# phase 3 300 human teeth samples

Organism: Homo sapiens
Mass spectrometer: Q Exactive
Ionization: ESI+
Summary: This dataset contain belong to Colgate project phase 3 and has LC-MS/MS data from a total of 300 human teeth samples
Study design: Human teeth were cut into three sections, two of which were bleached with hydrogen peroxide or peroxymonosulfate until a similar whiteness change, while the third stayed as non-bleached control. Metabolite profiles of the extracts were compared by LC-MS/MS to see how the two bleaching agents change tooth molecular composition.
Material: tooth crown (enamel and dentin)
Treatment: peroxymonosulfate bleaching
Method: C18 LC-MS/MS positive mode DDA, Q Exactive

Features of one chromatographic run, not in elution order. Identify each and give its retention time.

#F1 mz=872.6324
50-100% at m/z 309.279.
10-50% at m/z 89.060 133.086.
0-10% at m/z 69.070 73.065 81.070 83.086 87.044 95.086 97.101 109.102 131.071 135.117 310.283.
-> Ion C44H90NO15+, likely [M+NH4]+ of C44H86O15; structure open. (p = 0.92). RT 7.4 min.
Fragment ions: 87.044 C4H7O2+; 89.060 C4H9O2+; 133.086 C6H13O3+; 309.279 C20H37O2+
Structure candidates for C44H86O15 [M+NH4]+, most likely first: CCCCCCCCC=CCCCCCCCC(=O)OCCOCCOCCOCCOCCOCCOCCOCCOCCOCCOCCOCCOCCO (in silico) 0.20; other 0.80

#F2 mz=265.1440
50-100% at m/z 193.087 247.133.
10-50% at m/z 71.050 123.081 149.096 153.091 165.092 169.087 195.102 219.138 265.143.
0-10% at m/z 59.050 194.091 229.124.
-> The ion is C15H21O4+. (p = 1.00). RT 4.5 min.
Fragment ions: 59.050 C3H7O+; 71.050 C4H7O+; 149.096 C10H13O+; 153.091 C9H13O2+; 165.092 C10H13O2+; 169.087 C9H13O3+ (loss of C6H8O); 193.087 C11H13O3+ (loss of C4H8O); 195.102 C11H15O3+ (loss of C4H6O); 219.138 C14H19O2+ (loss of CH2O2); 229.124 C15H17O2+ (loss of 2 H2O); 247.133 C15H19O3+ (loss of H2O); 265.143 C15H21O4+ (precursor)

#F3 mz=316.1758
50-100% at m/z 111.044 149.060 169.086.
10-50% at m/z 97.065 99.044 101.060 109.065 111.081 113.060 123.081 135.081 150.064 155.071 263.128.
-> Ion C15H26NO6+, likely [M+NH4]+ of C15H22O6; structure open. (p = 0.99). RT 2.9 min.
Fragment ions: 97.065 C6H9O+; 99.044 C5H7O2+; 101.060 C5H9O2+; 109.065 C7H9O+; 111.044 C6H7O2+; 111.081 C7H11O+; 113.060 C6H9O2+; 135.081 C9H11O+; 149.060 C9H9O2+; 155.071 C8H11O3+; 169.086 C9H13O3+; 263.128 C15H19O4+ (loss of 2 H2O + NH3)

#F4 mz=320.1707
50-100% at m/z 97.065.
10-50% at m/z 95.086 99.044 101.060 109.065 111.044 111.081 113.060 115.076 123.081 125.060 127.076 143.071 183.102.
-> The ion is C14H26NO7+. (p = 0.98). RT 3.2 min.
Fragment ions: 95.086 C7H11+; 97.065 C6H9O+; 99.044 C5H7O2+; 101.060 C5H9O2+; 109.065 C7H9O+; 111.044 C6H7O2+; 111.081 C7H11O+; 113.060 C6H9O2+; 115.076 C6H11O2+; 125.060 C7H9O2+; 127.076 C7H11O2+; 143.071 C7H11O3+; 183.102 C10H15O3+

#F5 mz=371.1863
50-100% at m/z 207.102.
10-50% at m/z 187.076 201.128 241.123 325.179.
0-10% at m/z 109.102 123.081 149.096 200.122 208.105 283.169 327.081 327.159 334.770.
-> The ion is C22H27O5+. (p = 0.99). RT 5.7 min.
Fragment ions: 109.102 C8H13+; 149.096 C10H13O+; 187.076 C12H11O2+; 201.128 C14H17O+; 207.102 C12H15O3+; 241.123 C16H17O2+; 283.169 C19H23O2+ (loss of C3H4O3); 327.159 C20H23O4+ (loss of C2H4O)

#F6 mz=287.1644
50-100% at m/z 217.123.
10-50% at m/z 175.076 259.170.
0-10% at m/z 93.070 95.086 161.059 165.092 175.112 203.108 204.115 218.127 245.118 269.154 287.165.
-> The ion is C18H23O3+. (p = 0.99). RT 5.3 min.
Fragment ions: 93.070 C7H9+; 175.076 C11H11O2+; 175.112 C12H15O+; 203.108 C13H15O2+ (loss of C5H8O); 217.123 C14H17O2+ (loss of C4H6O); 245.118 C15H17O3+ (loss of C3H6); 259.170 C17H23O2+ (loss of CO); 269.154 C18H21O2+ (loss of H2O); 287.165 C18H23O3+ (precursor)

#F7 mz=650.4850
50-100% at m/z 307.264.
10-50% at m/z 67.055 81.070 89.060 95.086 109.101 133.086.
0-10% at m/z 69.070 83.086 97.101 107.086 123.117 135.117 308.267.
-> Ion C34H68NO10+, likely [M+NH4]+ of C34H64O10; structure open. Likely class: Fatty Acyls. (p = 0.92). RT 7.1 min.
Fragment ions: 67.055 C5H7+; 69.070 C5H9+; 81.070 C6H9+; 83.086 C6H11+; 95.086 C7H11+; 97.101 C7H13+; 109.101 C8H13+; 123.117 C9H15+; 307.264 C20H35O2+
Structure candidates for C34H64O10 [M+NH4]+, most likely first: CCCCCC=CCC=CCCCCCCCC(=O)OCCOCCOCCOCCOCCOCCOCCOCCO (in silico) 0.19; other 0.81

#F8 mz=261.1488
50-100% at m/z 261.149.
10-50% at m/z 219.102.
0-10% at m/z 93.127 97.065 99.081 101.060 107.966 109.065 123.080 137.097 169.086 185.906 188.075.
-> The ion is C16H21O3+. (p = 1.00). RT 5.0 min.
Fragment ions: 97.065 C6H9O+; 99.081 C6H11O+; 101.060 C5H9O2+; 109.065 C7H9O+; 137.097 C9H13O+; 169.086 C9H13O3+ (loss of C7H8); 219.102 C13H15O3+ (loss of C3H6); 261.149 C16H21O3+ (precursor)

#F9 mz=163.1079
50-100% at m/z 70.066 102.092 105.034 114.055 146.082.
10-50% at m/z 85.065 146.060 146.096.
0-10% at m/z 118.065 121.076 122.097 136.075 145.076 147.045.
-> The ion is C6H15N2O3+. (p = 0.96). RT 1.3 min.
Fragment ions: 70.066 C4H8N+ (loss of C2H7NO3); 85.065 C5H9O+ (loss of CH6N2O2); 102.092 C5H12NO+ (loss of CH3NO2); 114.055 C5H8NO2+ (loss of CH7NO); 146.082 C6H12NO3+ (loss of NH3)

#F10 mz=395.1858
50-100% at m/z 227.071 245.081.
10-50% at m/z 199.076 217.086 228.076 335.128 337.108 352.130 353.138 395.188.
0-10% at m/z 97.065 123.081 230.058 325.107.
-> Ion formula probably C24H27O5+. (p = 0.63). RT 5.4 min.
Fragment ions: 97.065 C6H9O+; 199.076 C13H11O2+; 217.086 C13H13O3+; 227.071 C14H11O3+; 245.081 C14H13O4+; 325.107 C19H17O5+ (loss of C5H10); 335.128 C21H19O4+ (loss of C3H8O); 337.108 C20H17O5+ (loss of C4H10); 353.138 C21H21O5+ (loss of C3H6); 395.188 C24H27O5+ (precursor)

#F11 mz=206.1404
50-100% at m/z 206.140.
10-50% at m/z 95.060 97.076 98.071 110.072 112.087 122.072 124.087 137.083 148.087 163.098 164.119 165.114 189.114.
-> The ion is C10H16N5+. (p = 0.97). RT 9.6 min.
Fragment ions: 95.060 C5H7N2+; 97.076 C5H9N2+; 98.071 C4H8N3+; 110.072 C5H8N3+ (loss of C5H8N2); 112.087 C5H10N3+ (loss of C5H6N2); 122.072 C6H8N3+ (loss of C4H8N2); 124.087 C6H10N3+ (loss of C4H6N2); 137.083 C6H9N4+ (loss of C4H7N); 148.087 C8H10N3+ (loss of C2H6N2); 163.098 C8H11N4+ (loss of C2H5N); 164.119 C9H14N3+ (loss of CH2N2); 165.114 C8H13N4+ (loss of C2H3N); 189.114 C10H13N4+ (loss of NH3); 206.140 C10H16N5+ (precursor)

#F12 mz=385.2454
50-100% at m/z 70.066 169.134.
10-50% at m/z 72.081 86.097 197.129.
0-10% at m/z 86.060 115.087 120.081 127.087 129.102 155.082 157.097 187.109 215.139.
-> Ion C18H33N4O5+, likely [M+H]+ of C18H32N4O5; structure open. (p = 0.99). RT 2.4 min.
Fragment ions: 70.066 C4H8N+; 72.081 C4H10N+; 86.060 C4H8NO+; 86.097 C5H12N+; 115.087 C5H11N2O+; 120.081 C8H10N+; 127.087 C6H11N2O+; 129.102 C6H13N2O+; 155.082 C7H11N2O2+; 169.134 C9H17N2O+; 187.109 C8H15N2O3+; 197.129 C10H17N2O2+; 215.139 C10H19N2O3+

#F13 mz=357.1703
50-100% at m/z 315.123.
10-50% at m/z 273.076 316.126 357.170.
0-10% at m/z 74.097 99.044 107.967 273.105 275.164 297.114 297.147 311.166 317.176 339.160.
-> Ion formula probably C21H25O5+. (p = 0.74). RT 5.2 min.
Fragment ions: 273.076 C15H13O5+ (loss of C6H12); 315.123 C18H19O5+ (loss of C3H6); 339.160 C21H23O4+ (loss of H2O); 357.170 C21H25O5+ (precursor)

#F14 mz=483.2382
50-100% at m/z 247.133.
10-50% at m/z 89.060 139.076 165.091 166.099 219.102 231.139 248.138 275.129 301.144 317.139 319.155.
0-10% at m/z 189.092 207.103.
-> Precursor ion composition C28H35O7+; no structure assigned. RT 6.2 min.
Fragment ions: 139.076 C8H11O2+; 165.091 C10H13O2+; 166.099 C10H14O2+•; 189.092 C12H13O2+; 207.103 C12H15O3+; 219.102 C13H15O3+; 231.139 C15H19O2+; 247.133 C15H19O3+; 275.129 C16H19O4+; 301.144 C18H21O4+; 317.139 C18H21O5+; 319.155 C18H23O5+

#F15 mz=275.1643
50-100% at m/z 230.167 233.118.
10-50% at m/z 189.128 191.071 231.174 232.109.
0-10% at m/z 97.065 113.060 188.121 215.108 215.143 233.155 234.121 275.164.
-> The ion is C17H23O3+. (p = 0.93). RT 5.3 min.
Fragment ions: 97.065 C6H9O+; 113.060 C6H9O2+; 189.128 C13H17O+ (loss of C4H6O2); 191.071 C11H11O3+ (loss of C6H12); 215.108 C14H15O2+ (loss of C3H8O); 215.143 C15H19O+ (loss of C2H4O2); 230.167 C16H22O+•; 231.174 C16H23O+ (loss of CO2); 232.109 C14H16O3+•; 233.118 C14H17O3+ (loss of C3H6); 233.155 C15H21O2+ (loss of C2H2O); 275.164 C17H23O3+ (precursor)

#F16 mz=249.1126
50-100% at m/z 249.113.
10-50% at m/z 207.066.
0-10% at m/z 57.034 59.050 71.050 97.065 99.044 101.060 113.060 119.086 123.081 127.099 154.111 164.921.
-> The ion is C14H17O4+. (p = 0.99). RT 4.1 min.
Fragment ions: 57.034 C3H5O+; 59.050 C3H7O+; 71.050 C4H7O+; 97.065 C6H9O+; 99.044 C5H7O2+; 101.060 C5H9O2+; 113.060 C6H9O2+; 119.086 C9H11+; 207.066 C11H11O4+ (loss of C3H6); 249.113 C14H17O4+ (precursor)

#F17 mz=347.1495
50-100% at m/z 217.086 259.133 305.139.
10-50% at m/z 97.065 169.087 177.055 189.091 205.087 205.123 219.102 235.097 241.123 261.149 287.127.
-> The ion is C19H23O6+. (p = 1.00). RT 4.9 min.
Fragment ions: 97.065 C6H9O+; 169.087 C9H13O3+; 177.055 C10H9O3+; 189.091 C12H13O2+; 205.087 C12H13O3+; 205.123 C13H17O2+; 217.086 C13H13O3+; 219.102 C13H15O3+; 235.097 C13H15O4+; 241.123 C16H17O2+; 259.133 C16H19O3+ (loss of C3H4O3); 261.149 C16H21O3+ (loss of C3H2O3); 305.139 C17H21O5+ (loss of C2H2O)

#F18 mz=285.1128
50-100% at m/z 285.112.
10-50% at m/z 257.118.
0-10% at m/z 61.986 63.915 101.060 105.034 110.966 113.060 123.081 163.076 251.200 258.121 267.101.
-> The ion is C17H17O4+. (p = 0.94). RT 5.7 min.
Fragment ions: 101.060 C5H9O2+; 105.034 C7H5O+; 163.076 C10H11O2+; 257.118 C16H17O3+ (loss of CO); 267.101 C17H15O3+ (loss of H2O); 285.112 C17H17O4+ (precursor)

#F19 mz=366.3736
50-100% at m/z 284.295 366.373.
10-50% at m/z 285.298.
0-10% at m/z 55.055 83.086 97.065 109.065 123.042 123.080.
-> Ion C24H48NO+, likely [M+H]+ of C24H47NO; structure open. (p = 0.96). RT 8.3 min.
Fragment ions: 284.295 C18H38NO+ (loss of C6H10); 366.373 C24H48NO+ (precursor)
Structure candidates for C24H47NO [M+H]+, most likely first: N-cyclohexyloctadecanamide, CCCCCCCCCCCCCCCCCC(=O)NC1CCCCC1 0.36; other 0.64

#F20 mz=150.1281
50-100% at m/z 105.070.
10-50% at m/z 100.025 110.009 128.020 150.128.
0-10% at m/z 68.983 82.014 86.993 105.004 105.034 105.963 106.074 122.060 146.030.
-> The ion is C10H16N+. (p = 1.00). RT 1.3 min.
Fragment ions: 105.070 C8H9+ (loss of C2H7N); 150.128 C10H16N+ (precursor)

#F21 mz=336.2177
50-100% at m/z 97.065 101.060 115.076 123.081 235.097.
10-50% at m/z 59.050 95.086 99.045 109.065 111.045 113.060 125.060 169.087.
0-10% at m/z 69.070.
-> Ion formula probably C19H30NO4+. (p = 0.63). RT 4.8 min.
Fragment ions: 59.050 C3H7O+; 69.070 C5H9+; 95.086 C7H11+; 97.065 C6H9O+; 99.045 C5H7O2+; 101.060 C5H9O2+; 109.065 C7H9O+; 111.045 C6H7O2+; 113.060 C6H9O2+; 115.076 C6H11O2+; 125.060 C7H9O2+; 169.087 C9H13O3+; 235.097 C13H15O4+

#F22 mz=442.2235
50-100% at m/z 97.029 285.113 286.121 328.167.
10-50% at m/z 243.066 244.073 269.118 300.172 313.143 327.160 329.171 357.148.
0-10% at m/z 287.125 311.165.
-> Ion C25H32NO6+, likely [M+NH4]+ of C25H28O6; structure open. (p = 0.90). RT 5.8 min.
Fragment ions: 97.029 C5H5O2+; 243.066 C14H11O4+; 269.118 C17H17O3+; 285.113 C17H17O4+; 286.121 C17H18O4+•; 300.172 C19H24O3+•; 311.165 C20H23O3+; 313.143 C19H21O4+; 327.160 C20H23O4+; 328.167 C20H24O4+•; 357.148 C24H21O3+ (loss of CH11NO3)
